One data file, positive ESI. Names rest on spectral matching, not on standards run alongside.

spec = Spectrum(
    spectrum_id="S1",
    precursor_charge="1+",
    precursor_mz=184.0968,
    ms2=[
    (72.0810, 0.052, "C4H10N+"),
    (81.0700, 0.058, "C6H9+"),
    (84.0445, 0.038),
    (84.0809, 0.051, "C5H10N+"),
    (84.9598, 0.046),
    (86.0965, 0.132, "C5H12N+"),
    (93.0699, 0.043, "C7H9+"),
    (95.0855, 0.076, "C7H11+"),
    (109.0648, 0.157, "C7H9O+"),
    (110.0602, 0.142, "C6H8NO+"),
    (119.0856, 0.038),
    (121.1010, 0.041),
    (122.0965, 0.058, "C8H12N+"),
    (124.0759, 1.000, "C7H10NO+"),
    (125.0793, 0.091),
    (126.0551, 0.088, "C6H8NO2+"),
    (126.0916, 0.035),
    (138.0914, 0.264, "C8H12NO+"),
    (166.0862, 0.259, "C9H12NO2+"),
    (167.1066, 0.049),
    (174.0187, 0.128),
    (184.0970, 0.590, "precursor")
]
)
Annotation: C9H14NO3+; most likely C9H13NO3 as [M+H]+. No structure assigned. Retention time: 2.1 min.
Structure candidates for C9H13NO3 [M+H]+, most likely first: CC1(C)OC(=O)C2C(=O)NCCC21 0.07; O=C(O)CC12CCCN1C(=O)CC2 (in silico) 0.04; other 0.89

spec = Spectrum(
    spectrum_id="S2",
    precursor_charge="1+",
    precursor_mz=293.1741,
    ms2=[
    (81.0699, 0.139, "C6H9+"),
    (86.0965, 0.198),
    (95.0855, 0.166, "C7H11+"),
    (97.0648, 0.142, "C6H9O+"),
    (105.0699, 0.127, "C8H9+"),
    (107.0490, 0.172, "C7H7O+"),
    (109.0649, 0.177, "C7H9O+"),
    (109.1013, 0.124, "C8H13+"),
    (119.0856, 0.510, "C9H11+"),
    (121.1012, 0.306, "C9H13+"),
    (123.0804, 0.344, "C8H11O+"),
    (124.0771, 0.117),
    (137.0964, 0.120, "C9H13O+"),
    (162.1039, 0.121, "C11H14O+•"),
    (171.1167, 0.166, "C13H15+"),
    (173.0963, 0.160, "C12H13O+"),
    (211.1481, 0.271, "C16H19+"),
    (229.1585, 0.855, "C16H21O+"),
    (230.1621, 0.185),
    (247.1691, 0.114, "C16H23O2+"),
    (275.1633, 0.573, "C17H23O3+"),
    (293.1737, 1.000, "precursor")
]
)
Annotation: Precursor ion composition C17H25O4+; no structure assigned. Retention time: 2.7 min.

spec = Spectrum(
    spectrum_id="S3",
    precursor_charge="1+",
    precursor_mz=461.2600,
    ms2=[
    (70.0654, 0.265, "C4H8N+"),
    (72.0810, 0.205, "C4H10N+"),
    (74.0602, 0.092, "C3H8NO+"),
    (84.0444, 0.077, "C4H6NO+"),
    (84.0808, 0.087, "C5H10N+"),
    (86.0965, 1.000, "C5H12N+"),
    (87.0998, 0.073),
    (101.0709, 0.056, "C4H9N2O+"),
    (102.0549, 0.059, "C4H8NO2+"),
    (104.0529, 0.103),
    (110.0713, 0.085, "C5H8N3+"),
    (116.0707, 0.076, "C5H10NO2+"),
    (120.0809, 0.170, "C8H10N+"),
    (129.1040, 0.081),
    (136.0760, 0.107, "C8H10NO+"),
    (147.0786, 0.073),
    (173.1286, 0.132, "C8H17N2O2+"),
    (201.1235, 0.127, "C9H17N2O3+"),
    (203.1030, 0.067, "C8H15N2O4+"),
    (215.1394, 0.089, "C10H19N2O3+"),
    (229.1180, 0.059, "C10H17N2O4+"),
    (231.1009, 0.079, "C14H15O3+")
]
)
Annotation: C20H37N4O8+; most likely C20H36N4O8 as [M+H]+. No structure assigned. Retention time: 2.1 min.

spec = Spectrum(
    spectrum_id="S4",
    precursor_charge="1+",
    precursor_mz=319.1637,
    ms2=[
    (70.0654, 0.091, "C4H8N+"),
    (86.0964, 0.105, "C5H12N+"),
    (120.0809, 0.107, "C8H10N+"),
    (124.0759, 0.251, "C7H10NO+"),
    (136.0759, 0.149, "C8H10NO+"),
    (150.0913, 0.174, "C9H12NO+"),
    (152.0706, 0.159, "C8H10NO2+"),
    (164.0705, 0.095, "C9H10NO2+"),
    (166.0863, 0.137, "C9H12NO2+"),
    (178.0863, 0.096, "C10H12NO2+"),
    (194.0814, 0.273, "C10H12NO3+"),
    (195.0891, 0.202, "C10H13NO3+•"),
    (196.0970, 0.297, "C10H14NO3+"),
    (246.1359, 0.169, "C14H18N2O2+•"),
    (247.1431, 0.132, "C14H19N2O2+"),
    (257.1645, 0.723, "C16H21N2O+"),
    (258.1679, 0.143),
    (283.1433, 0.204, "C17H19N2O2+"),
    (301.1535, 0.934, "C17H21N2O3+"),
    (302.1594, 0.208),
    (303.1941, 0.095),
    (319.1649, 1.000, "precursor")
]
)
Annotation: C17H23N2O4+; most likely C17H22N2O4 as [M+H]+. No structure assigned. Retention time: 2.7 min.

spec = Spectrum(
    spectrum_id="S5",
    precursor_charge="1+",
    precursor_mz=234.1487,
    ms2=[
    (56.9656, 0.027),
    (86.0973, 0.026),
    (105.0699, 0.037),
    (107.0867, 0.026),
    (109.1013, 0.044, "C8H13+"),
    (133.1014, 0.092, "C10H13+"),
    (134.1046, 0.031),
    (151.1118, 0.057, "C10H15O+"),
    (173.0856, 0.027),
    (175.0753, 0.051, "C11H11O2+"),
    (176.1075, 0.033),
    (179.1066, 0.049, "C11H15O2+"),
    (188.1099, 0.059),
    (192.1408, 0.026),
    (201.1150, 0.648, "C13H15NO+•"),
    (202.1183, 0.112),
    (215.1275, 0.050),
    (216.1096, 0.033),
    (216.1383, 1.000, "C14H18NO+"),
    (217.1415, 0.209),
    (218.1174, 0.033),
    (234.1484, 0.153, "precursor")
]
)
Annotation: The ion is C14H20NO2+. Retention time: 2.8 min.

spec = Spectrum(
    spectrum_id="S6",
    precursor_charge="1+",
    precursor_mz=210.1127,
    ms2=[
    (81.0701, 0.021),
    (95.0855, 0.052, "C7H11+"),
    (96.0808, 0.033),
    (122.0965, 0.021),
    (123.0805, 0.062, "C8H11O+"),
    (124.0758, 1.000, "C7H10NO+"),
    (125.0790, 0.087),
    (137.0962, 0.028),
    (138.0915, 0.025),
    (140.1072, 0.023),
    (151.1115, 0.027),
    (164.1069, 0.177, "C10H14NO+"),
    (165.0910, 0.077, "C10H13O2+"),
    (167.0942, 0.028),
    (168.1019, 0.041, "C9H14NO2+"),
    (192.1020, 0.124, "C11H14NO2+"),
    (210.1125, 0.280, "precursor")
]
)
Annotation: The ion is C11H16NO3+. Retention time: 2.7 min.

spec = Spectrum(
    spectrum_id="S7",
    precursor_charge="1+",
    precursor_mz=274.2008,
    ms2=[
    (57.0703, 0.123, "C4H9+"),
    (71.0857, 0.142, "C5H11+"),
    (74.0602, 0.022),
    (84.0444, 0.072, "C4H6NO+"),
    (102.0549, 0.370, "C4H8NO2+"),
    (103.0581, 0.018),
    (107.0491, 0.024),
    (116.0706, 0.649, "C5H10NO2+"),
    (117.0741, 0.039),
    (147.0805, 0.027),
    (149.0960, 0.027),
    (151.0390, 0.021),
    (162.0760, 0.124, "C6H12NO4+"),
    (214.1802, 0.823, "C12H24NO2+"),
    (215.1834, 0.136),
    (229.1588, 0.019),
    (274.2007, 1.000, "precursor")
]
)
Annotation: C14H28NO4+; most likely C14H27NO4 as [M+H]+. No structure assigned. Class: Carboxylic acids and derivatives. Retention time: 2.8 min.

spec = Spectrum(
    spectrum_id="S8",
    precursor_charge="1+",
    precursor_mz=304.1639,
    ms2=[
    (70.0654, 0.281, "C4H8N+"),
    (72.0810, 1.000, "C4H10N+"),
    (84.0445, 0.077, "C4H6NO+"),
    (84.0808, 0.184, "C5H10N+"),
    (86.0965, 0.504, "C5H12N+"),
    (110.0714, 0.224, "C5H8N3+"),
    (120.0809, 0.227, "C8H10N+"),
    (129.1024, 0.119, "C6H13N2O+"),
    (135.0806, 0.153, "C9H11O+"),
    (136.0760, 0.088, "C8H10NO+"),
    (138.0914, 0.083),
    (159.0916, 0.177, "C10H11N2+"),
    (163.0752, 0.321, "C10H11O2+"),
    (169.0998, 0.124),
    (179.0705, 0.081),
    (181.0985, 0.107),
    (188.0708, 0.650, "C11H10NO2+"),
    (189.0741, 0.094),
    (205.0973, 0.526, "C11H13N2O2+"),
    (287.2007, 0.075),
    (288.0897, 0.086),
    (304.1649, 0.096, "precursor")
]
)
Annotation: Tentative: Val-trp (C16H21N3O3, [M+H]+), N(C(=O)C(N)C(C)C)C(Cc1c[nH]c2ccccc12)C(=O)O, or a close isomer. (Organic acids and derivatives / Carboxylic acids and derivatives). Retention time: 2.1 min.

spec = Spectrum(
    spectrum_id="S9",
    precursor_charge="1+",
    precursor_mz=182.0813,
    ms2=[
    (81.0700, 0.022),
    (95.0853, 0.026),
    (113.9638, 0.227),
    (121.1010, 0.023),
    (123.0443, 0.023),
    (131.9744, 0.117),
    (136.0759, 0.972, "C8H10NO+"),
    (137.0795, 0.079),
    (138.0916, 0.027),
    (140.0710, 0.023),
    (141.9584, 0.032),
    (159.9691, 0.057),
    (164.0704, 1.000, "C9H10NO2+"),
    (165.0742, 0.138),
    (166.0869, 0.034)
]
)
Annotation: C9H12NO3+; most likely C9H11NO3 as [M+H]+. No structure assigned. Retention time: 2.7 min.

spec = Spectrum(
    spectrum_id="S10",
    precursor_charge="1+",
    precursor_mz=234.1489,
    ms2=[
    (59.0495, 0.069, "C3H7O+"),
    (70.0654, 0.052, "C4H8N+"),
    (72.0810, 0.066, "C4H10N+"),
    (84.0809, 0.061, "C5H10N+"),
    (86.0965, 0.103, "C5H12N+"),
    (110.0714, 0.063),
    (120.0808, 0.050, "C8H10N+"),
    (130.1228, 0.082, "C7H16NO+"),
    (136.0759, 0.034, "C8H10NO+"),
    (147.0697, 0.032),
    (148.0759, 0.201, "C9H10NO+"),
    (150.0914, 0.039, "C9H12NO+"),
    (164.1074, 0.038, "C10H14NO+"),
    (175.0756, 0.042, "C11H11O2+"),
    (176.1071, 0.223, "C11H14NO+"),
    (188.1069, 0.043, "C12H14NO+"),
    (190.1226, 0.033, "C12H16NO+"),
    (192.1384, 0.250, "C12H18NO+"),
    (193.1428, 0.032),
    (216.1383, 0.272, "C14H18NO+"),
    (217.1446, 0.047),
    (234.1487, 1.000, "precursor")
]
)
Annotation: The ion is C14H20NO2+. Retention time: 2.2 min.

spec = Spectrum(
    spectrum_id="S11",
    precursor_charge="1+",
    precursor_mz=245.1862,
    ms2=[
    (55.0547, 0.046, "C4H7+"),
    (69.0702, 0.045, "C5H9+"),
    (70.0655, 0.123, "C4H8N+"),
    (72.0810, 0.733, "C4H10N+"),
    (84.0810, 0.113, "C5H10N+"),
    (85.0397, 0.066, "C3H5N2O+"),
    (86.0965, 1.000, "C5H12N+"),
    (87.0997, 0.071),
    (95.0864, 0.038),
    (110.0714, 0.070),
    (120.0808, 0.145, "C8H10N+"),
    (124.0870, 0.048),
    (129.1025, 0.065, "C6H13N2O+"),
    (132.1021, 0.102, "C6H14NO2+"),
    (140.1090, 0.044),
    (143.1196, 0.045),
    (146.1177, 0.458, "C7H16NO2+"),
    (184.1343, 0.042, "C10H18NO2+"),
    (185.1676, 0.034),
    (209.1291, 0.201),
    (227.1399, 0.116),
    (245.1858, 0.068, "precursor")
]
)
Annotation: C12H25N2O3+; most likely C12H24N2O3 as [M+H]+. No structure assigned. Class: Carboxylic acids and derivatives. Retention time: 2.3 min.

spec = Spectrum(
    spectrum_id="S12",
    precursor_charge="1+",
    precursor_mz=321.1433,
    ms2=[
    (70.0655, 0.103, "C4H8N+"),
    (72.0810, 0.067, "C4H10N+"),
    (81.0700, 0.062, "C6H9+"),
    (86.0965, 0.266, "C5H12N+"),
    (95.0856, 0.081, "C7H11+"),
    (107.0855, 0.068, "C8H11+"),
    (119.0856, 0.070, "C9H11+"),
    (120.0821, 0.074),
    (124.0758, 0.088, "C7H10NO+"),
    (126.0219, 0.060),
    (131.0858, 0.059, "C10H11+"),
    (145.1013, 0.061, "C11H13+"),
    (164.0703, 0.107, "C9H10NO2+"),
    (220.0790, 0.207),
    (243.1123, 0.203, "C14H15N2O2+"),
    (257.1289, 0.156, "C15H17N2O2+"),
    (258.1112, 0.256, "C15H16NO3+"),
    (285.1226, 1.000, "C16H17N2O3+"),
    (286.1278, 0.198),
    (287.2046, 0.074),
    (303.1329, 0.213, "C16H19N2O4+"),
    (303.1998, 0.091)
]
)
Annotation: The ion is C16H21N2O5+. Retention time: 2.8 min.

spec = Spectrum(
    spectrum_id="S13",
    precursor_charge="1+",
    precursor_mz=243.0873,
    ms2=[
    (172.0868, 0.170, "C10H10N3+"),
    (173.0905, 0.018),
    (174.1027, 0.009),
    (190.0973, 0.008),
    (198.0662, 0.019, "C11H8N3O+"),
    (200.0820, 0.036, "C11H10N3O+"),
    (216.0766, 0.157, "C11H10N3O2+"),
    (217.0799, 0.023),
    (218.0926, 0.011),
    (243.0872, 1.000, "precursor")
]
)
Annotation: Level 2: lumichrome | C12H10N4O2 | [M+H]+ | Cc1cc2nc3nc(O)nc(O)c3nc2cc1C Stereochemistry is not determined. Class: Organoheterocyclic compounds > Pteridines and derivatives. Retention time: 2.8 min.

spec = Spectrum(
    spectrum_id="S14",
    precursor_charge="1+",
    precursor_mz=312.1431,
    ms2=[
    (86.0964, 0.083, "C5H12N+"),
    (105.0699, 0.100, "C8H9+"),
    (107.0855, 0.083, "C8H11+"),
    (119.0856, 0.065, "C9H11+"),
    (124.0758, 1.000, "C7H10NO+"),
    (125.0788, 0.082),
    (126.0220, 0.098),
    (138.0915, 0.151, "C8H12NO+"),
    (143.0856, 0.117, "C11H11+"),
    (147.0807, 0.077, "C10H11O+"),
    (166.0863, 0.329, "C9H12NO2+"),
    (206.1181, 0.062, "C12H16NO2+"),
    (209.1325, 0.084),
    (211.1118, 0.083),
    (234.1124, 0.149, "C13H16NO3+"),
    (239.1791, 0.088),
    (248.1277, 0.068, "C14H18NO3+"),
    (249.1635, 0.109),
    (267.1738, 0.243),
    (276.1226, 0.099, "C15H18NO4+"),
    (294.1328, 0.203, "C15H20NO5+"),
    (312.1428, 0.141, "precursor")
]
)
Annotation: The ion is C15H22NO6+. Retention time: 2.7 min.
Structure candidates for C15H21NO6 [M+H]+, most likely first: Domoic acid, CC(=CC=CC(C)C(=O)O)C1CNC(C(=O)O)C1CC(=O)O 0.14; other 0.86

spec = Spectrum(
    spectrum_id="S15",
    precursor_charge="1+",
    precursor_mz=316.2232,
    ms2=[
    (69.0701, 0.020),
    (70.0653, 0.097, "C4H8N+"),
    (72.0810, 0.045, "C4H10N+"),
    (84.0808, 0.034),
    (86.0964, 1.000, "C5H12N+"),
    (87.0996, 0.053),
    (110.0713, 0.032),
    (120.0808, 0.070, "C8H10N+"),
    (129.1022, 0.027),
    (132.1020, 0.082, "C6H14NO2+"),
    (157.1334, 0.801, "C8H17N2O+"),
    (158.1371, 0.076),
    (185.1285, 0.281, "C9H17N2O2+"),
    (186.1322, 0.031),
    (203.1390, 0.049, "C9H19N2O3+"),
    (234.1484, 0.053, "C14H20NO2+")
]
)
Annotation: C15H30N3O4+; most likely C15H29N3O4 as [M+H]+. No structure assigned. Retention time: 2.3 min.
Structure candidates for C15H29N3O4 [M+H]+, most likely first: Ala-Ile-Ile, CCC(C)C(NC(=O)C(NC(=O)C(C)N)C(C)CC)C(=O)O 0.08; Ala-Ile-Leu, CCC(C)C(NC(=O)C(C)N)C(=O)NC(CC(C)C)C(=O)O 0.06; Ala-Leu-Ile, CCC(C)C(NC(=O)C(CC(C)C)NC(=O)C(C)N)C(=O)O 0.05; Ala-Leu-Leu, CC(C)CC(NC(=O)C(CC(C)C)NC(=O)C(C)N)C(=O)O 0.03; other 0.78

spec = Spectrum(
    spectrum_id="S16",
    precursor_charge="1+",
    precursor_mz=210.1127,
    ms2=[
    (67.0546, 0.052, "C5H7+"),
    (70.0654, 0.056, "C4H8N+"),
    (81.0336, 0.074, "C5H5O+"),
    (81.0699, 0.049, "C6H9+"),
    (84.0809, 0.049, "C5H10N+"),
    (86.0964, 0.070, "C5H12N+"),
    (95.0855, 0.123, "C7H11+"),
    (107.0855, 0.078, "C8H11+"),
    (121.1011, 0.050, "C9H13+"),
    (123.0807, 0.068, "C8H11O+"),
    (124.0758, 1.000, "C7H10NO+"),
    (125.0789, 0.082),
    (133.1013, 0.059, "C10H13+"),
    (150.0547, 0.058, "C8H8NO2+"),
    (164.0707, 0.137, "C9H10NO2+"),
    (164.1070, 0.464, "C10H14NO+"),
    (165.0910, 0.075, "C10H13O2+"),
    (165.1105, 0.073),
    (192.1019, 0.334, "C11H14NO2+"),
    (193.1048, 0.046),
    (193.1222, 0.050),
    (210.1124, 0.335, "precursor")
]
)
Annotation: C11H16NO3+; most likely C11H15NO3 as [M+H]+. No structure assigned. Retention time: 2.4 min.

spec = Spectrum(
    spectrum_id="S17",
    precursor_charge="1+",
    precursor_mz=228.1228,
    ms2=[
    (69.0706, 0.085, "C5H9+"),
    (70.0654, 1.000, "C4H8N+"),
    (72.0810, 0.400, "C4H10N+"),
    (81.0700, 0.101, "C6H9+"),
    (84.0808, 0.465, "C5H10N+"),
    (86.0964, 0.850, "C5H12N+"),
    (93.0708, 0.081, "C7H9+"),
    (95.0855, 0.139, "C7H11+"),
    (109.1012, 0.292, "C8H13+"),
    (110.0714, 0.281),
    (116.0720, 0.125),
    (119.0871, 0.087),
    (120.0809, 0.501, "C8H10N+"),
    (124.0759, 0.804, "C7H10NO+"),
    (129.1024, 0.480),
    (164.1068, 0.360, "C10H14NO+"),
    (165.0908, 0.134, "C10H13O2+"),
    (170.0602, 0.159),
    (192.1048, 0.412),
    (210.1126, 0.559, "C11H16NO3+"),
    (211.1184, 0.112),
    (228.1234, 0.113, "precursor")
]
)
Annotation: The ion is C11H18NO4+. Retention time: 2.2 min.

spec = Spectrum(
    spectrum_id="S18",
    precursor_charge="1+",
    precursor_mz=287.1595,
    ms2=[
    (61.0400, 0.067),
    (70.0654, 0.073, "C4H8N+"),
    (72.0810, 0.043, "C4H10N+"),
    (84.0808, 0.048, "C5H10N+"),
    (85.0397, 1.000, "C3H5N2O+"),
    (86.0430, 0.033),
    (86.0964, 0.135, "C5H12N+"),
    (99.0553, 0.063, "C4H7N2O+"),
    (107.0855, 0.035),
    (120.0808, 0.085, "C8H10N+"),
    (121.1012, 0.037),
    (129.1023, 0.034),
    (139.1118, 0.055, "C9H15O+"),
    (145.1013, 0.034),
    (163.1116, 0.058, "C11H15O+"),
    (185.1172, 0.066, "C10H17O3+"),
    (208.1335, 0.049, "C12H18NO2+"),
    (209.1149, 0.063),
    (251.1387, 0.146, "C13H19N2O3+"),
    (269.1493, 0.129, "C13H21N2O4+"),
    (269.1896, 0.043),
    (287.1595, 0.577, "precursor")
]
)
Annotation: Tentative composition C13H23N2O5+. Retention time: 2.3 min.

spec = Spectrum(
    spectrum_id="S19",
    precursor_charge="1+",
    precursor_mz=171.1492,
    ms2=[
    (55.0548, 0.120, "C4H7+"),
    (67.0546, 0.383, "C5H7+"),
    (69.0706, 0.061, "C5H9+"),
    (70.0653, 0.098, "C4H8N+"),
    (72.0446, 0.528, "C3H6NO+"),
    (72.0815, 0.055, "C4H10N+"),
    (81.0707, 0.074, "C6H9+"),
    (83.0856, 0.226, "C6H11+"),
    (86.0964, 0.167, "C5H12N+"),
    (89.0709, 0.849, "C3H9N2O+"),
    (93.0707, 0.049, "C7H9+"),
    (107.0865, 0.066, "C8H11+"),
    (109.1013, 0.595, "C8H13+"),
    (122.0195, 0.193),
    (125.0976, 0.048),
    (125.9627, 0.064),
    (130.9668, 0.109),
    (132.0052, 0.064),
    (143.1198, 0.054),
    (148.9772, 0.233),
    (150.0142, 0.340),
    (171.1492, 1.000, "precursor")
]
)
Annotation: C9H19N2O+; most likely C9H18N2O as [M+H]+. No structure assigned. Retention time: 2.5 min.

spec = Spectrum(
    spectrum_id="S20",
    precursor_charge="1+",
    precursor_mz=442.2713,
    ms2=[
    (70.0654, 0.062, "C4H8N+"),
    (72.0810, 0.559, "C4H10N+"),
    (73.0842, 0.024),
    (84.0808, 0.024),
    (86.0964, 0.134, "C5H12N+"),
    (107.0491, 0.138, "C7H7O+"),
    (112.1120, 0.042, "C7H14N+"),
    (120.0808, 0.034),
    (136.0759, 0.033),
    (149.0597, 0.063, "C9H9O2+"),
    (164.0703, 0.035),
    (205.1336, 0.182, "C12H17N2O+"),
    (206.1176, 1.000, "C12H16NO2+"),
    (207.1211, 0.142),
    (220.1330, 0.079, "C13H18NO2+"),
    (223.1437, 0.035),
    (276.2061, 0.075, "C16H26N3O+"),
    (277.1883, 0.065),
    (289.0843, 0.026),
    (294.2165, 0.059, "C16H28N3O2+"),
    (425.2427, 0.055, "C25H33N2O4+"),
    (442.2700, 0.478, "precursor")
]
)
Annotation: C25H36N3O4+; most likely C25H35N3O4 as [M+H]+. No structure assigned. Class: Phenols. Retention time: 2.4 min.
Structure candidates for C25H35N3O4 [M+H]+, most likely first: NCCCCN(CCCNC(=O)CCc1ccc(O)cc1)C(=O)CCc1ccc(O)cc1 (in silico) 0.17; O=C(CCc1ccc(O)cc1)NCCCCNCCCNC(=O)CCc1ccc(O)cc1 (in silico) 0.03; other 0.80

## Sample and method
Organism: Mus musculus
Mass spectrometer: Q Exactive
Sample metadata: time: age 11.5 weeks; medium: high-fat diet; material: feces; genotype: Ldlr knockout; method: RPLC positive mode Q Exactive; health: healthy; treatment: air (control)
Title: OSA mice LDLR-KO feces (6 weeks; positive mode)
